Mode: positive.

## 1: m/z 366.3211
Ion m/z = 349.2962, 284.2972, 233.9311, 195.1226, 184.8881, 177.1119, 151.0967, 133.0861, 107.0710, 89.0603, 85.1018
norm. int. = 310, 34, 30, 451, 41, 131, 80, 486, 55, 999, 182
ion = C19H41O5+ loss of NH3, -, -, C8H19O5+, -, -, C6H15O4+, -, C4H11O3+, -, C6H13+
C19H44NO5+; most likely C19H40O5 as [M+NH4]+. No structure assigned. Estimated probability 0.99. Elutes at 10.6 min.
Structure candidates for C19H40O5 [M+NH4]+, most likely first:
2-[2-[2-(2-undecoxyethoxy)ethoxy]ethoxy]ethanol, CCCCCCCCCCCOCCOCCOCCOCCO (0.49)
other (0.51)

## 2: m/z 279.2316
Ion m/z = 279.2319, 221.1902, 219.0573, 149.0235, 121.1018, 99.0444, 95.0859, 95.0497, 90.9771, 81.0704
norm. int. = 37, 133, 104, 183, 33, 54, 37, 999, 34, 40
ion = C18H31O2+ (precursor), C15H25O+ loss of C3H6O, -, -, -, C5H7O2+, -, C6H7O+, -, -
Composition C18H31O2+; not identified further. Estimated probability 0.92. Elutes at 10.7 min.

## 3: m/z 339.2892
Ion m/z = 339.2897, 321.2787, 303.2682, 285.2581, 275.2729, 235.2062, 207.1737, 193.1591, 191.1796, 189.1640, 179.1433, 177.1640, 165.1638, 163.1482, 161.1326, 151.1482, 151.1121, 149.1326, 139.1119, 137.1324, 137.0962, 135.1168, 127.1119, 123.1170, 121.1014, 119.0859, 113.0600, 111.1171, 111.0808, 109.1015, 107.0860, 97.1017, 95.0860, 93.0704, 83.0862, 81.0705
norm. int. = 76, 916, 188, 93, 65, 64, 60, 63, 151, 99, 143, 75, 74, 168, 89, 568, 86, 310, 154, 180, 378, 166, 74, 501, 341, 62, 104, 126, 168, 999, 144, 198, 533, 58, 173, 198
ion = C21H39O3+ (precursor), C21H37O2+ loss of H2O, C21H35O+ loss of 2 H2O, -, -, -, -, C13H21O+, -, -, C12H19O+, -, C12H21+, C12H19+, C12H17+, C11H19+, C10H15O+, C11H17+, C9H15O+, C10H17+, C9H13O+, C10H15+, -, C9H15+, C9H13+, C9H11+, -, C8H15+, C7H11O+, C8H13+, C8H11+, C7H13+, C7H11+, C7H9+, C6H11+, C6H9+
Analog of FA 18:2; mass difference +58.0419, +C3H6O. That gives C21H38O3 ([M+H]+). The scaffold is a hypothesis. Elutes at 10.7 min.

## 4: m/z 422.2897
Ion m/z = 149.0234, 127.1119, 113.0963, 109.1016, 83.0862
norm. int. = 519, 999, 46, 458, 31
ion = C8H5O3+, C8H15O+, C7H13O+, C8H13+, -
Ion formula probably C24H40NO5+. Estimated probability 0.86. Elutes at 11.0 min.

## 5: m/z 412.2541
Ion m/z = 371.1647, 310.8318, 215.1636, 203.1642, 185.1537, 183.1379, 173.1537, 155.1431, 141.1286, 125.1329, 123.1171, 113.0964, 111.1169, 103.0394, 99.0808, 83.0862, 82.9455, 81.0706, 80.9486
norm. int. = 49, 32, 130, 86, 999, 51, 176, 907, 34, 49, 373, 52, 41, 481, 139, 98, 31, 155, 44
ion = -, -, -, C11H23O3+, C11H21O2+, C11H19O2+, C10H21O2+, C10H19O+, -, C9H17+, C9H15+, C7H13O+, C8H15+, C4H7O3+, C6H11O+, C6H11+, -, C6H9+, -
C18H38NO9+; most likely C18H34O9 as [M+NH4]+. No structure assigned. Estimated probability 0.96. Elutes at 10.4 min.

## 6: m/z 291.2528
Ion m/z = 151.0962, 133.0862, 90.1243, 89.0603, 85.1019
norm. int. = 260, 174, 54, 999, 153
ion = C6H15O4+, -, -, -, C6H13+
C16H35O4+; most likely C16H34O4 as [M+H]+. No structure assigned. Class: Organooxygen compounds. Estimated probability 0.99. Elutes at 10.3 min.
Structure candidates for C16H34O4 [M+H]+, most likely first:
2-[2-(2-decoxyethoxy)ethoxy]ethanol, CCCCCCCCCCOCCOCCOCCO (0.30)
2-[2-[2-(8-methylnonoxy)ethoxy]ethoxy]ethanol, CC(C)CCCCCCCOCCOCCOCCO (0.16)
2-[2-[2-(7-methylnonoxy)ethoxy]ethoxy]ethanol, CCC(C)CCCCCCOCCOCCOCCO (0.06)
2-[2-[2-(3-methylnonoxy)ethoxy]ethoxy]ethanol, CCCCCCC(C)CCOCCOCCOCCO (0.06)
other (0.42)

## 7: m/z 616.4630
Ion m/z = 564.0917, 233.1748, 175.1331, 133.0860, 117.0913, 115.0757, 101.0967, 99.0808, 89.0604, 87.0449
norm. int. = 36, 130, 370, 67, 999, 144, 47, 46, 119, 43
ion = -, C12H25O4+, C9H19O3+, C6H13O3+, C6H13O2+, C6H11O2+, C6H13O+, C6H11O+, C4H9O2+, C4H7O2+
PPG (10), CC(O)COC(C)COC(C)COC(C)COC(C)COC(C)COC(C)COC(C)COC(C)COC(C)CO or a close isomer (C30H62O11, [M+NH4]+). Estimated probability 0.92. Elutes at 9.0 min.
Structure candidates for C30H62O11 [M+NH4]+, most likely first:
PPG (10), CC(O)COC(C)COC(C)COC(C)COC(C)COC(C)COC(C)COC(C)COC(C)COC(C)CO (0.47)
CC(O)COC(C)COC(C)COC(C)COC(C)COCC(C)OCC(C)OCC(C)OCC(C)OCC(C)O (0.10)
other (0.43)

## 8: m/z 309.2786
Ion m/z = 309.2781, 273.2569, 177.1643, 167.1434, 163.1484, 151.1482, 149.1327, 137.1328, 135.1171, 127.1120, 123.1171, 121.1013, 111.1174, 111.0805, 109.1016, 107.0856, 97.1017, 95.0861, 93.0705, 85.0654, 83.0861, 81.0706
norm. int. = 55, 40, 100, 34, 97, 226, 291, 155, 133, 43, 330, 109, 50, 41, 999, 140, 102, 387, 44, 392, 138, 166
ion = C20H37O2+ (precursor), -, C13H21+, -, C12H19+, C11H19+, C11H17+, C10H17+, C10H15+, C8H15O+, C9H15+, C9H13+, C8H15+, C7H11O+, C8H13+, C8H11+, C7H13+, C7H11+, C7H9+, C5H9O+, C6H11+, C6H9+
C20H37O2+; most likely C20H36O2 as [M+H]+. No structure assigned. Estimated probability 0.95. Elutes at 10.9 min.

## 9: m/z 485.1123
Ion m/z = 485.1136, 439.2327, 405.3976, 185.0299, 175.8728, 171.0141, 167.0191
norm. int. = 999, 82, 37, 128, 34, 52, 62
ion = C23H21F3N2NaO3S+ (precursor), -, -, C6H5F3N2Na+, -, C5H3F3N2Na+, -
Composition C23H21F3N2NaO3S+; not identified further. Another ion of the same compound would help confirm this. Estimated probability 0.90. Elutes at 10.9 min.

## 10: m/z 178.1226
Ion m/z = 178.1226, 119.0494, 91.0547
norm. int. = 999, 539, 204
ion = C11H16NO+ (precursor), C8H7O+ loss of C3H9N, C7H7+ loss of C4H9NO
Composition C11H16NO+; not identified further. Estimated probability 1.00. Elutes at 0.7 min.
Structure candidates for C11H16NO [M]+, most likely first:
trimethyl(phenacyl)azanium, C[N+](C)(C)CC(=O)c1ccccc1 (0.14)
(2-formylphenyl)methyl-trimethylazanium, C[N+](C)(C)Cc1ccccc1C=O (0.09)
trimethyl-(4-methylbenzoyl)azanium, Cc1ccc(C(=O)[N+](C)(C)C)cc1 (0.07)
[(E)-2-(4-hydroxyphenyl)ethenyl]-trimethylazanium, C[N+](C)(C)C=Cc1ccc(O)cc1 (0.06)
other (0.64)

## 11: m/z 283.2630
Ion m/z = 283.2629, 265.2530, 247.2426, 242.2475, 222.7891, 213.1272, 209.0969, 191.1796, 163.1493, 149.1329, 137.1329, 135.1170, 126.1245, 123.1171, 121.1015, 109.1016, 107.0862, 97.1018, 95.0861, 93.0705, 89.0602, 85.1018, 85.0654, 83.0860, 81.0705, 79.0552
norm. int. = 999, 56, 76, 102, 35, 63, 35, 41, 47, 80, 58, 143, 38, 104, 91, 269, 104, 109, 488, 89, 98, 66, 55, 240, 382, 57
ion = C18H35O2+ (precursor), C18H33O+ loss of H2O, C18H31+ loss of 2 H2O, -, -, -, -, -, -, C11H17+, C10H17+, C10H15+, -, C9H15+, C9H13+, C8H13+, C8H11+, C7H13+, C7H11+, C7H9+, -, C6H13+, C5H9O+, C6H11+, C6H9+, C6H7+
[M+H]+ of C18H34O2. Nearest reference: FA 18:1; the fit is partial. Elutes at 10.9 min.

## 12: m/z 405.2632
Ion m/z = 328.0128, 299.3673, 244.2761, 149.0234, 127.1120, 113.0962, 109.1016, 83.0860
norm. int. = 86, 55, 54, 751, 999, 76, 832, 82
ion = -, -, -, C8H5O3+, C8H15O+, C7H13O+, C8H13+, C6H11+
C24H37O5+; most likely C24H36O5 as [M+H]+. No structure assigned. Estimated probability 0.98. Elutes at 11.0 min.

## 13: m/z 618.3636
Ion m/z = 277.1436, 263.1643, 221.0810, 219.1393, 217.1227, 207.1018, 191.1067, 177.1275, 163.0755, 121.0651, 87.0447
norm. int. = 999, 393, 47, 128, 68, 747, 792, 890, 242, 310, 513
ion = C16H21O4+, C16H23O3+, C12H13O4+, C14H19O2+, C14H17O2+, C12H15O3+, C12H15O2+, C12H17O+, C10H11O2+, C8H9O+, C4H7O2+
C34H52NO9+; most likely C34H48O9 as [M+NH4]+. No structure assigned. Estimated probability 0.93. Elutes at 10.9 min.

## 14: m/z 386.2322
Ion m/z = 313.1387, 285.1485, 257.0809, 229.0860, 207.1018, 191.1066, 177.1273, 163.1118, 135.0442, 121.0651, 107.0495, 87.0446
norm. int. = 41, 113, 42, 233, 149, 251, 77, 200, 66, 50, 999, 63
ion = -, C18H21O3+, C15H13O4+, C14H13O3+, C12H15O3+, C12H15O2+, C12H17O+, C11H15O+, C8H7O2+, C8H9O+, C7H7O+, C4H7O2+
Composition C23H32NO4+; not identified further. Estimated probability 0.95. Elutes at 10.8 min.

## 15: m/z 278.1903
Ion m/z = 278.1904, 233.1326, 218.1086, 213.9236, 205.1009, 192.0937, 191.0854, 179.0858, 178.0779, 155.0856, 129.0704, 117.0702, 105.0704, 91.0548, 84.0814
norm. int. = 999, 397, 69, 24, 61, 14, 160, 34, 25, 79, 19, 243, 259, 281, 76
ion = C20H24N+ (precursor), C18H17+ loss of C2H7N, -, -, -, -, C15H11+ loss of C5H13N, C14H11+ loss of C6H13N, -, C12H11+, C10H9+, C9H9+, C8H9+, C7H7+, C5H10N+
Composition C20H24N+; not identified further. Estimated probability 1.00. Elutes at 7.5 min.

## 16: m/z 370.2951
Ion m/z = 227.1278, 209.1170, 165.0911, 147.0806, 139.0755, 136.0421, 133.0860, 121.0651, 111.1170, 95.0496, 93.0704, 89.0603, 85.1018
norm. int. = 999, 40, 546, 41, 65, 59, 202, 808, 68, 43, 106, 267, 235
ion = C12H19O4+, -, C10H13O2+, C10H11O+, C8H11O2+, -, -, C8H9O+, C8H15+, C6H7O+, C7H9+, -, C6H13+
C21H40NO4+; most likely C21H36O4 as [M+NH4]+. No structure assigned. Estimated probability 0.99. Elutes at 10.7 min.
Structure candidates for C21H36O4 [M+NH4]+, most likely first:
CCCCCCC(C)(C)c1ccc(OCCOCCOCCO)cc1 (0.29)
other (0.71)

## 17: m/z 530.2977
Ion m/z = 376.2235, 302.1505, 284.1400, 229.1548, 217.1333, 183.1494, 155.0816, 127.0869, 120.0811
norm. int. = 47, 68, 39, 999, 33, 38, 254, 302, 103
ion = C20H30N3O4+, C16H20N3O3+, -, C11H21N2O3+, -, -, C7H11N2O2+, C6H11N2O+, C8H10N+
C27H40N5O6+; most likely C27H39N5O6 as [M+H]+. No structure assigned. Estimated probability 0.98. Elutes at 5.4 min.
Structure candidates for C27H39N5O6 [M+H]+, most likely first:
CCC(C)C(NC(=O)C1CCCN1C(=O)C(Cc1ccccc1)NC(=O)C1CCCN1C(=O)CN)C(=O)O (0.49)
CC(C)CC(NC(=O)C1CCCN1C(=O)C(Cc1ccccc1)NC(=O)C1CCCN1C(=O)CN)C(=O)O (0.21)
other (0.30)

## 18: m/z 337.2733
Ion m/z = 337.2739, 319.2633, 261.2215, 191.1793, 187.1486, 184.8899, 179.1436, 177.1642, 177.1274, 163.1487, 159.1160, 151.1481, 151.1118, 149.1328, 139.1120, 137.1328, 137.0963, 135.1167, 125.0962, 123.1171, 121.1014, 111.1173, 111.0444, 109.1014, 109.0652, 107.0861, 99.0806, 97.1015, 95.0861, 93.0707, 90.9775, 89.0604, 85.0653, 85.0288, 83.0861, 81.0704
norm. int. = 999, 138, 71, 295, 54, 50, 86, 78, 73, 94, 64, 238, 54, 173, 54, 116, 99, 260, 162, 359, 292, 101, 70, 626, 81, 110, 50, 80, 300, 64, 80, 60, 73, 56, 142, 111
ion = C21H37O3+ (precursor), C21H35O2+ loss of H2O, C18H29O+ loss of C3H8O2, C14H23+, -, -, C12H19O+, C13H21+, C12H17O+, C12H19+, -, C11H19+, C10H15O+, C11H17+, C9H15O+, C10H17+, C9H13O+, C10H15+, C8H13O+, C9H15+, C9H13+, C8H15+, C6H7O2+, C8H13+, C7H9O+, C8H11+, C6H11O+, C7H13+, C7H11+, C7H9+, -, -, C5H9O+, C4H5O2+, C6H11+, C6H9+
Composition C21H37O3+; not identified further. Estimated probability 0.99. Elutes at 10.6 min.

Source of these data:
Acquired on: Q Exactive
Sample: run type: blank
Title: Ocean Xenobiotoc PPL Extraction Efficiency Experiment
